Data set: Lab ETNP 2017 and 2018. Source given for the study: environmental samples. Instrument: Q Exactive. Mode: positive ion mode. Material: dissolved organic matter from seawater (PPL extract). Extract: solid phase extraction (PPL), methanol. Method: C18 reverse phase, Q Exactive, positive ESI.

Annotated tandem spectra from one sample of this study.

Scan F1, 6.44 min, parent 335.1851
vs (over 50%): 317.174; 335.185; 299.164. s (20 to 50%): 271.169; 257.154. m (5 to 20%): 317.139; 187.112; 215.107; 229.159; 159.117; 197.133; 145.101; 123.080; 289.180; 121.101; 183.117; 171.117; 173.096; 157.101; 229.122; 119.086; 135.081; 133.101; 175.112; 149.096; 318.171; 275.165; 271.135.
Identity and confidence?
Ion formula C19H27O5+; adduct and structure open.
Assigned peaks: 335.185: precursor | 317.174: C19H25O4+ | 299.164: C19H23O3+ | 289.180: C18H25O3+ | 275.165: C17H23O3+ | 271.169: C18H23O2+ | 257.154: C17H21O2+ | 229.159: C16H21O+ | 229.122: C15H17O2+ | 215.107: C14H15O2+ | 197.133: C15H17+ | 187.112: C13H15O+ | 183.117: C14H15+ | 175.112: C12H15O+ | 173.096: C12H13O+ | 171.117: C13H15+ | 159.117: C12H15+ | 157.101: C12H13+ | 149.096: C10H13O+ | 145.101: C11H13+ | 135.081: C9H11O+ | 133.101: C10H13+ | 123.080: C8H11O+ | 121.101: C9H13+ | 119.086: C9H11+

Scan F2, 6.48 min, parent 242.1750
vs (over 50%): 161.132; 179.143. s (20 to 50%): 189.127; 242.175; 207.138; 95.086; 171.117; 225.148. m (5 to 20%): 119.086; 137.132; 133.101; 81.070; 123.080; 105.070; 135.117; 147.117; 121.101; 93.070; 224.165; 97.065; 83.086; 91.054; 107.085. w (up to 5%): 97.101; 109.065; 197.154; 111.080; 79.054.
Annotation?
Ion formula C13H24NO3+; adduct and structure open.
Assigned peaks: 242.175: precursor | 225.148: C13H21O3+ | 224.165: C13H22NO2+ | 207.138: C13H19O2+ | 197.154: C12H21O2+ | 189.127: C13H17O+ | 179.143: C12H19O+ | 171.117: C13H15+ | 161.132: C12H17+ | 147.117: C11H15+ | 137.132: C10H17+ | 135.117: C10H15+ | 133.101: C10H13+ | 123.080: C8H11O+ | 121.101: C9H13+ | 119.086: C9H11+ | 109.065: C7H9O+ | 107.085: C8H11+ | 105.070: C8H9+ | 97.101: C7H13+ | 97.065: C6H9O+ | 95.086: C7H11+ | 93.070: C7H9+ | 91.054: C7H7+ | 83.086: C6H11+ | 81.070: C6H9+

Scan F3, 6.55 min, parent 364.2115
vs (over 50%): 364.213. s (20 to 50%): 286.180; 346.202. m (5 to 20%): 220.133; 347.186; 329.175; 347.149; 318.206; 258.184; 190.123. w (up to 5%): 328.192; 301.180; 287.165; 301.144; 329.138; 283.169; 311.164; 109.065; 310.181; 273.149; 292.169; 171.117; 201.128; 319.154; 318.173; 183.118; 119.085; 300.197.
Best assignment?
Ion formula C20H30NO5+; adduct and structure open.
Assigned peaks: 364.213: precursor | 347.186: C20H27O5+ | 346.202: C20H28NO4+ | 329.175: C20H25O4+ | 328.192: C20H26NO3+ | 319.154: C18H23O5+ | 318.206: C19H28NO3+ | 311.164: C20H23O3+ | 310.181: C20H24NO2+ | 301.180: C19H25O3+ | 301.144: C18H21O4+ | 292.169: C20H22NO+ | 287.165: C18H23O3+ | 286.180: C18H24NO2+ | 283.169: C19H23O2+ | 273.149: C17H21O3+ | 258.184: C17H24NO+ | 220.133: C13H18NO2+ | 201.128: C14H17O+ | 190.123: C12H16NO+ | 171.117: C13H15+ | 109.065: C7H9O+

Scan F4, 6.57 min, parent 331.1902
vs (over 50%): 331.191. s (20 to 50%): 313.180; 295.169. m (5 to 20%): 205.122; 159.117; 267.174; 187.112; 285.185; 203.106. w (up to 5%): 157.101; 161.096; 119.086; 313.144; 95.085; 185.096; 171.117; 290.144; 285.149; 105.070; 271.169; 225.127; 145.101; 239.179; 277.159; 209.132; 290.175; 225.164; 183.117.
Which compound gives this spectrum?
Ion formula C20H27O4+; adduct and structure open.
Assigned peaks: 331.191: precursor | 313.180: C20H25O3+ | 295.169: C20H23O2+ | 285.185: C19H25O2+ | 285.149: C18H21O3+ | 277.159: C20H21O+ | 271.169: C18H23O2+ | 267.174: C19H23O+ | 239.179: C18H23+ | 225.164: C17H21+ | 225.127: C16H17O+ | 209.132: C16H17+ | 205.122: C13H17O2+ | 203.106: C13H15O2+ | 187.112: C13H15O+ | 185.096: C13H13O+ | 183.117: C14H15+ | 171.117: C13H15+ | 161.096: C11H13O+ | 159.117: C12H15+ | 157.101: C12H13+ | 145.101: C11H13+ | 119.086: C9H11+ | 105.070: C8H9+ | 95.085: C7H11+

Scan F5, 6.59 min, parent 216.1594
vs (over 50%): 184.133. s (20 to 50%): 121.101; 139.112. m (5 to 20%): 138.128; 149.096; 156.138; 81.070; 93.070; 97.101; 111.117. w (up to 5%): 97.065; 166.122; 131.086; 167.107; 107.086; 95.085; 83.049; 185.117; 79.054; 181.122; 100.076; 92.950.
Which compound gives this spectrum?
Ion C11H22NO3+, likely [M+H]+ of C11H21NO3; structure open. Likely class: Fatty Acyls.
Assigned peaks: 184.133: C10H18NO2+ | 166.122: C10H16NO+ | 156.138: C9H18NO+ | 149.096: C10H13O+ | 139.112: C9H15O+ | 138.128: C9H16N+ | 131.086: C10H11+ | 121.101: C9H13+ | 111.117: C8H15+ | 97.101: C7H13+ | 97.065: C6H9O+ | 93.070: C7H9+ | 81.070: C6H9+

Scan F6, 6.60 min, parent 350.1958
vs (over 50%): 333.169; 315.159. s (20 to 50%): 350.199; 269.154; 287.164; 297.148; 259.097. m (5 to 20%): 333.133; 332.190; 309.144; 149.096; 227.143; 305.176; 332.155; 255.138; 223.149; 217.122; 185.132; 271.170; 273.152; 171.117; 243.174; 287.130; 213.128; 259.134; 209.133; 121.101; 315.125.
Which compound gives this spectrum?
Ion C19H28NO5+, likely [M+NH4]+ of C19H24O5; structure open.
Assigned peaks: 350.199: precursor | 333.169: C19H25O5+ | 315.159: C19H23O4+ | 305.176: C18H25O4+ | 297.148: C19H21O3+ | 287.164: C18H23O3+ | 271.170: C18H23O2+ | 269.154: C18H21O2+ | 259.134: C16H19O3+ | 255.138: C17H19O2+ | 243.174: C17H23O+ | 227.143: C16H19O+ | 223.149: C17H19+ | 217.122: C14H17O2+ | 213.128: C15H17O+ | 209.133: C16H17+ | 185.132: C14H17+ | 171.117: C13H15+ | 149.096: C10H13O+ | 121.101: C9H13+

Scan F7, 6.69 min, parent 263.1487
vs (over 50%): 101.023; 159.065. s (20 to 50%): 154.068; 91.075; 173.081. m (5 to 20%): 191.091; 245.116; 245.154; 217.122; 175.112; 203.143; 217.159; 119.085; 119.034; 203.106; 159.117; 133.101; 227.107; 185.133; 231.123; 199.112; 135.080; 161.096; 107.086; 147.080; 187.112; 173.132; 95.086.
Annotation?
Ion C12H23O6+, likely [M+H]+ of C12H22O6; structure open.
Assigned peaks: 231.123: C11H19O5+ | 191.091: C8H15O5+ | 173.081: C8H13O4+ | 161.096: C11H13O+ | 159.065: C7H11O4+ | 147.080: C10H11O+ | 135.080: C9H11O+ | 133.101: C10H13+ | 119.085: C9H11+ | 119.034: C4H7O4+ | 107.086: C8H11+ | 101.023: C4H5O3+ | 95.086: C7H11+ | 91.075: C4H11O2+

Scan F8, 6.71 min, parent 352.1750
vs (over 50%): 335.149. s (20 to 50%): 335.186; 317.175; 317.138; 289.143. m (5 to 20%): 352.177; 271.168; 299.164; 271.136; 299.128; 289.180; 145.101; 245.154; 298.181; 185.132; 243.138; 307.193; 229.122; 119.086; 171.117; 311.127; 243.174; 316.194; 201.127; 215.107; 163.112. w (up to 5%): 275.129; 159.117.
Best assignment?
Ion C18H26NO6+, likely [M+NH4]+ of C18H22O6; structure open.
Assigned peaks: 352.177: precursor | 335.149: C18H23O6+ | 317.138: C18H21O5+ | 299.128: C18H19O4+ | 289.143: C17H21O4+ | 275.129: C16H19O4+ | 245.154: C16H21O2+ | 243.174: C17H23O+ | 243.138: C16H19O2+ | 229.122: C15H17O2+ | 215.107: C14H15O2+ | 201.127: C14H17O+ | 185.132: C14H17+ | 171.117: C13H15+ | 163.112: C11H15O+ | 159.117: C12H15+ | 145.101: C11H13+ | 119.086: C9H11+

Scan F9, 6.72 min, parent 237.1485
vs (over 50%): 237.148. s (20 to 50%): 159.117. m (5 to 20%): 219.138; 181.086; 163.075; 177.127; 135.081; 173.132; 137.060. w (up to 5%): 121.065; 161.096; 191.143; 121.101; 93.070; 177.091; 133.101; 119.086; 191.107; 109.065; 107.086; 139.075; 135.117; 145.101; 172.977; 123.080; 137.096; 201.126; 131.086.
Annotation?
Ion C14H21O3+, likely [M+H]+ of C14H20O3; structure open.
Assigned peaks: 237.148: precursor | 219.138: C14H19O2+ | 201.126: C14H17O+ | 191.143: C13H19O+ | 191.107: C12H15O2+ | 181.086: C10H13O3+ | 177.127: C12H17O+ | 177.091: C11H13O2+ | 173.132: C13H17+ | 163.075: C10H11O2+ | 161.096: C11H13O+ | 159.117: C12H15+ | 145.101: C11H13+ | 139.075: C8H11O2+ | 137.096: C9H13O+ | 137.060: C8H9O2+ | 135.117: C10H15+ | 135.081: C9H11O+ | 133.101: C10H13+ | 131.086: C10H11+ | 123.080: C8H11O+ | 121.101: C9H13+ | 121.065: C8H9O+ | 119.086: C9H11+ | 109.065: C7H9O+ | 107.086: C8H11+ | 93.070: C7H9+

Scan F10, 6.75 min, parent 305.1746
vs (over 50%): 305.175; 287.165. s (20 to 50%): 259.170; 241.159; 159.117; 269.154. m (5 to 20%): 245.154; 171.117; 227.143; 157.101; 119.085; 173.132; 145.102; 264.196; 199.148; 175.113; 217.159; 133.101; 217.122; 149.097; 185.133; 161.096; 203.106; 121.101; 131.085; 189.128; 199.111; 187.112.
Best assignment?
Ion formula C18H25O4+; adduct and structure open.
Assigned peaks: 305.175: precursor | 287.165: C18H23O3+ | 269.154: C18H21O2+ | 259.170: C17H23O2+ | 245.154: C16H21O2+ | 241.159: C17H21O+ | 227.143: C16H19O+ | 217.159: C15H21O+ | 217.122: C14H17O2+ | 203.106: C13H15O2+ | 199.148: C15H19+ | 199.111: C14H15O+ | 189.128: C13H17O+ | 187.112: C13H15O+ | 185.133: C14H17+ | 175.113: C12H15O+ | 173.132: C13H17+ | 171.117: C13H15+ | 161.096: C11H13O+ | 159.117: C12H15+ | 157.101: C12H13+ | 149.097: C10H13O+ | 145.102: C11H13+ | 133.101: C10H13+ | 131.085: C10H11+ | 121.101: C9H13+ | 119.085: C9H11+

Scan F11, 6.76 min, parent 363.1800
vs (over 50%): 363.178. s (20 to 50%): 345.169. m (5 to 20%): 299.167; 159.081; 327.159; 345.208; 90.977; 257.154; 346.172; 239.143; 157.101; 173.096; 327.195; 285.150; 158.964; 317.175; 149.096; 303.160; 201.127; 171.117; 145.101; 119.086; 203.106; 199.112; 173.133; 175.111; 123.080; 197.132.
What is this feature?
Ion formula C20H27O6+; adduct and structure open.
Assigned peaks: 363.178: precursor | 345.169: C20H25O5+ | 327.159: C20H23O4+ | 317.175: C19H25O4+ | 303.160: C18H23O4+ | 285.150: C18H21O3+ | 257.154: C17H21O2+ | 239.143: C17H19O+ | 203.106: C13H15O2+ | 201.127: C14H17O+ | 199.112: C14H15O+ | 197.132: C15H17+ | 175.111: C12H15O+ | 173.133: C13H17+ | 173.096: C12H13O+ | 171.117: C13H15+ | 159.081: C11H11O+ | 157.101: C12H13+ | 149.096: C10H13O+ | 145.101: C11H13+ | 123.080: C8H11O+ | 119.086: C9H11+

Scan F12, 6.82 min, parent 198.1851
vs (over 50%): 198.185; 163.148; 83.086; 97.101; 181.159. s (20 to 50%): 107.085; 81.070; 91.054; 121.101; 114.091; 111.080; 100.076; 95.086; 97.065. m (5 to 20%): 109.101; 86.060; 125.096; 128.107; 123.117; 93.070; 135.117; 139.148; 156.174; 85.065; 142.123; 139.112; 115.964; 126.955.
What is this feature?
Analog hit: 3-hydroxylauric acid | CCCCCCCCCC(O)CC(=O)O | [M+H-H2O]+ | delta -0.9840 | +HN -O. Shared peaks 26, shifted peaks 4. Ion formula C12H24NO+. Reads as O replaced by NH (such as acid to amide).
Assigned peaks: 198.185: precursor | 181.159: C12H21O+ | 163.148: C12H19+ | 142.123: C8H16NO+ | 139.148: C10H19+ | 139.112: C9H15O+ | 135.117: C10H15+ | 128.107: C7H14NO+ | 125.096: C8H13O+ | 123.117: C9H15+ | 121.101: C9H13+ | 114.091: C6H12NO+ | 111.080: C7H11O+ | 109.101: C8H13+ | 107.085: C8H11+ | 100.076: C5H10NO+ | 97.101: C7H13+ | 97.065: C6H9O+ | 95.086: C7H11+ | 93.070: C7H9+ | 86.060: C4H8NO+ | 85.065: C5H9O+ | 83.086: C6H11+ | 81.070: C6H9+

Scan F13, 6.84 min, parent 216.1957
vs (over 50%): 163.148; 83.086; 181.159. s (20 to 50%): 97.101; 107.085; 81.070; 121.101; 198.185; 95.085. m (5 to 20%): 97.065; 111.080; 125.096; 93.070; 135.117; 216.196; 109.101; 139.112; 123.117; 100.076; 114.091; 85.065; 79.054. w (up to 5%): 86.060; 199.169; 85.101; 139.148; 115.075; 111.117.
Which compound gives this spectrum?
Ion formula C12H26NO2+; adduct and structure open.
Assigned peaks: 216.196: precursor | 199.169: C12H23O2+ | 198.185: C12H24NO+ | 181.159: C12H21O+ | 163.148: C12H19+ | 139.148: C10H19+ | 139.112: C9H15O+ | 135.117: C10H15+ | 123.117: C9H15+ | 121.101: C9H13+ | 114.091: C6H12NO+ | 111.080: C7H11O+ | 109.101: C8H13+ | 107.085: C8H11+ | 100.076: C5H10NO+ | 97.101: C7H13+ | 97.065: C6H9O+ | 95.085: C7H11+ | 93.070: C7H9+ | 86.060: C4H8NO+ | 85.101: C6H13+ | 85.065: C5H9O+ | 83.086: C6H11+ | 81.070: C6H9+ | 79.054: C6H7+

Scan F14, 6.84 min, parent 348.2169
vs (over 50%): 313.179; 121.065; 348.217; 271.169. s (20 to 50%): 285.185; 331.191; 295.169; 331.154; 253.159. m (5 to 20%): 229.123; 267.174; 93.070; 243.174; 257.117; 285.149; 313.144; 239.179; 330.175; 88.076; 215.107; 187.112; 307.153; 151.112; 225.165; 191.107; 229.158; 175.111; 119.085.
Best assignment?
Ion formula C20H30NO4+; adduct and structure open.
Assigned peaks: 348.217: precursor | 331.191: C20H27O4+ | 313.179: C20H25O3+ | 295.169: C20H23O2+ | 285.185: C19H25O2+ | 285.149: C18H21O3+ | 271.169: C18H23O2+ | 267.174: C19H23O+ | 253.159: C18H21O+ | 243.174: C17H23O+ | 239.179: C18H23+ | 229.158: C16H21O+ | 229.123: C15H17O2+ | 225.165: C17H21+ | 215.107: C14H15O2+ | 191.107: C12H15O2+ | 187.112: C13H15O+ | 175.111: C12H15O+ | 151.112: C10H15O+ | 121.065: C8H9O+ | 119.085: C9H11+ | 93.070: C7H9+

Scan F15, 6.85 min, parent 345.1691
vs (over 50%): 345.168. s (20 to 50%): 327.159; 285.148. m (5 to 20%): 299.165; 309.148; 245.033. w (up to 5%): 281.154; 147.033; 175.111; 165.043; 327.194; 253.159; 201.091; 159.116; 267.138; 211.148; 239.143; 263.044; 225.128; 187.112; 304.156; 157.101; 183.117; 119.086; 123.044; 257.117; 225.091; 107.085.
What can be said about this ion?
Ion formula C20H25O5+; adduct and structure open.
Assigned peaks: 345.168: precursor | 327.159: C20H23O4+ | 309.148: C20H21O3+ | 299.165: C19H23O3+ | 285.148: C18H21O3+ | 281.154: C19H21O2+ | 267.138: C18H19O2+ | 257.117: C16H17O3+ | 253.159: C18H21O+ | 239.143: C17H19O+ | 225.128: C16H17O+ | 225.091: C15H13O2+ | 211.148: C16H19+ | 201.091: C13H13O2+ | 187.112: C13H15O+ | 183.117: C14H15+ | 175.111: C12H15O+ | 159.116: C12H15+ | 157.101: C12H13+ | 123.044: C7H7O2+ | 119.086: C9H11+ | 107.085: C8H11+

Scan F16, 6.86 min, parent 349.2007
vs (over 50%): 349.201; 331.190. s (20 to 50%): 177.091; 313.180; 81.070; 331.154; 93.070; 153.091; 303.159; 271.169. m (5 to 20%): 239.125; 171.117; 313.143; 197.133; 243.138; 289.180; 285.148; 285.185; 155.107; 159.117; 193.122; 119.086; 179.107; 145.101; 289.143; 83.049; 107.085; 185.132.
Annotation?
Ion formula C20H29O5+; adduct and structure open.
Assigned peaks: 349.201: precursor | 331.190: C20H27O4+ | 313.180: C20H25O3+ | 303.159: C18H23O4+ | 289.180: C18H25O3+ | 289.143: C17H21O4+ | 285.185: C19H25O2+ | 285.148: C18H21O3+ | 271.169: C18H23O2+ | 243.138: C16H19O2+ | 197.133: C15H17+ | 193.122: C12H17O2+ | 185.132: C14H17+ | 179.107: C11H15O2+ | 177.091: C11H13O2+ | 171.117: C13H15+ | 159.117: C12H15+ | 155.107: C9H15O2+ | 153.091: C9H13O2+ | 145.101: C11H13+ | 119.086: C9H11+ | 107.085: C8H11+ | 93.070: C7H9+ | 83.049: C5H7O+ | 81.070: C6H9+

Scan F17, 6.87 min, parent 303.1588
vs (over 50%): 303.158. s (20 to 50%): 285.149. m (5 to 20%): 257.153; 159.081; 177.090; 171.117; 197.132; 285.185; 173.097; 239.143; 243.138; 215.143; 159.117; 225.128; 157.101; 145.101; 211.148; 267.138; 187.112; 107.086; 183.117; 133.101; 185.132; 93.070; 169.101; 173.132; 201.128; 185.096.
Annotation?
Ion formula C18H23O4+; adduct and structure open.
Assigned peaks: 303.158: precursor | 285.149: C18H21O3+ | 267.138: C18H19O2+ | 257.153: C17H21O2+ | 243.138: C16H19O2+ | 239.143: C17H19O+ | 225.128: C16H17O+ | 215.143: C15H19O+ | 211.148: C16H19+ | 201.128: C14H17O+ | 197.132: C15H17+ | 187.112: C13H15O+ | 185.132: C14H17+ | 185.096: C13H13O+ | 183.117: C14H15+ | 177.090: C11H13O2+ | 173.132: C13H17+ | 173.097: C12H13O+ | 171.117: C13H15+ | 169.101: C13H13+ | 159.117: C12H15+ | 159.081: C11H11O+ | 157.101: C12H13+ | 145.101: C11H13+ | 133.101: C10H13+ | 107.086: C8H11+ | 93.070: C7H9+

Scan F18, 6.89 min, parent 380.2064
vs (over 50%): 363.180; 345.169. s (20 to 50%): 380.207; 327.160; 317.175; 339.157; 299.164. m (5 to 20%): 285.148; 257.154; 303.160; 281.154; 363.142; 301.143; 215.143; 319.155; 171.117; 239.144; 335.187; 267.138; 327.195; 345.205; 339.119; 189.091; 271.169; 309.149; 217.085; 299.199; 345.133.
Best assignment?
Ion C20H30NO6+, likely [M+NH4]+ of C20H26O6; structure open.
Assigned peaks: 380.207: precursor | 363.180: C20H27O6+ | 345.169: C20H25O5+ | 327.160: C20H23O4+ | 319.155: C18H23O5+ | 317.175: C19H25O4+ | 309.149: C20H21O3+ | 303.160: C18H23O4+ | 301.143: C18H21O4+ | 299.164: C19H23O3+ | 285.148: C18H21O3+ | 281.154: C19H21O2+ | 271.169: C18H23O2+ | 267.138: C18H19O2+ | 257.154: C17H21O2+ | 239.144: C17H19O+ | 217.085: C13H13O3+ | 215.143: C15H19O+ | 189.091: C12H13O2+ | 171.117: C13H15+

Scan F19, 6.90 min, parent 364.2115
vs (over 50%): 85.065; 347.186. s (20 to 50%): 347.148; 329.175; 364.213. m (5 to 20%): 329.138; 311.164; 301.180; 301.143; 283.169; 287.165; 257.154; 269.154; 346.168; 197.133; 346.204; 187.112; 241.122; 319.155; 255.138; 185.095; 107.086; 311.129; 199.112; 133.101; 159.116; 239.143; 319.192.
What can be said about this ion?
Ion C20H30NO5+, likely [M+NH4]+ of C20H26O5; structure open.
Assigned peaks: 364.213: precursor | 347.186: C20H27O5+ | 329.175: C20H25O4+ | 319.192: C19H27O4+ | 319.155: C18H23O5+ | 311.164: C20H23O3+ | 301.180: C19H25O3+ | 301.143: C18H21O4+ | 287.165: C18H23O3+ | 283.169: C19H23O2+ | 269.154: C18H21O2+ | 257.154: C17H21O2+ | 255.138: C17H19O2+ | 239.143: C17H19O+ | 199.112: C14H15O+ | 197.133: C15H17+ | 187.112: C13H15O+ | 185.095: C13H13O+ | 159.116: C12H15+ | 133.101: C10H13+ | 107.086: C8H11+ | 85.065: C5H9O+

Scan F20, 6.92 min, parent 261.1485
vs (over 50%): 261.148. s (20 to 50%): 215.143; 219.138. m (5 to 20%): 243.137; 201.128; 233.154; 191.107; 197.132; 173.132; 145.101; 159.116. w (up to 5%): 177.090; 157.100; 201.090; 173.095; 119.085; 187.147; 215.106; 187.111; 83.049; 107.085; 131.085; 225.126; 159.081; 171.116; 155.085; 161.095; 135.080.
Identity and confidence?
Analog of Terrecyclic Acid (C=C1C(=O)CC2C3CCC(C(=O)O)C12CC3(C)C); mass difference +12.0000, +C. (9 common, 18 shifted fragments) So [M+H]+ of C16H20O3. Treat the relationship as a lead only.
Assigned peaks: 261.148: precursor | 243.137: C16H19O2+ | 233.154: C15H21O2+ | 225.126: C16H17O+ | 219.138: C14H19O2+ | 215.143: C15H19O+ | 201.128: C14H17O+ | 197.132: C15H17+ | 187.147: C14H19+ | 187.111: C13H15O+ | 177.090: C11H13O2+ | 173.132: C13H17+ | 173.095: C12H13O+ | 171.116: C13H15+ | 161.095: C11H13O+ | 159.116: C12H15+ | 159.081: C11H11O+ | 155.085: C12H11+ | 145.101: C11H13+ | 135.080: C9H11O+ | 131.085: C10H11+ | 119.085: C9H11+ | 107.085: C8H11+

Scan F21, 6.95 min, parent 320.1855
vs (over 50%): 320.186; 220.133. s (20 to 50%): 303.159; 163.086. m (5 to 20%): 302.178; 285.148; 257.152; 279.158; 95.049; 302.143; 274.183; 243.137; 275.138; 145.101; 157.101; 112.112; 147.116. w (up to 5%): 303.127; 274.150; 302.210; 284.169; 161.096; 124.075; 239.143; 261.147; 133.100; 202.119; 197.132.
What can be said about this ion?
Ion formula C18H26NO4+; adduct and structure open.
Assigned peaks: 320.186: precursor | 303.159: C18H23O4+ | 285.148: C18H21O3+ | 279.158: C16H23O4+ | 261.147: C16H21O3+ | 257.152: C17H21O2+ | 243.137: C16H19O2+ | 239.143: C17H19O+ | 220.133: C13H18NO2+ | 197.132: C15H17+ | 161.096: C11H13O+ | 157.101: C12H13+ | 147.116: C11H15+ | 145.101: C11H13+ | 133.100: C10H13+ | 124.075: C7H10NO+ | 112.112: C7H14N+ | 95.049: C6H7O+

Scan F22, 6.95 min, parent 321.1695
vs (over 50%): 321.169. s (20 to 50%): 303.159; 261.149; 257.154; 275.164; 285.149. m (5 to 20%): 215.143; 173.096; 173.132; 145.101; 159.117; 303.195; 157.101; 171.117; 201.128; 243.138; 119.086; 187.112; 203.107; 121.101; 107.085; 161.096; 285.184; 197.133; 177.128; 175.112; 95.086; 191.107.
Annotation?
Ion C18H25O5+, likely [M+H]+ of C18H24O5; structure open.
Assigned peaks: 321.169: precursor | 303.159: C18H23O4+ | 285.149: C18H21O3+ | 275.164: C17H23O3+ | 261.149: C16H21O3+ | 257.154: C17H21O2+ | 243.138: C16H19O2+ | 215.143: C15H19O+ | 203.107: C13H15O2+ | 201.128: C14H17O+ | 197.133: C15H17+ | 191.107: C12H15O2+ | 187.112: C13H15O+ | 177.128: C12H17O+ | 175.112: C12H15O+ | 173.132: C13H17+ | 173.096: C12H13O+ | 171.117: C13H15+ | 161.096: C11H13O+ | 159.117: C12H15+ | 157.101: C12H13+ | 145.101: C11H13+ | 121.101: C9H13+ | 119.086: C9H11+ | 107.085: C8H11+ | 95.086: C7H11+
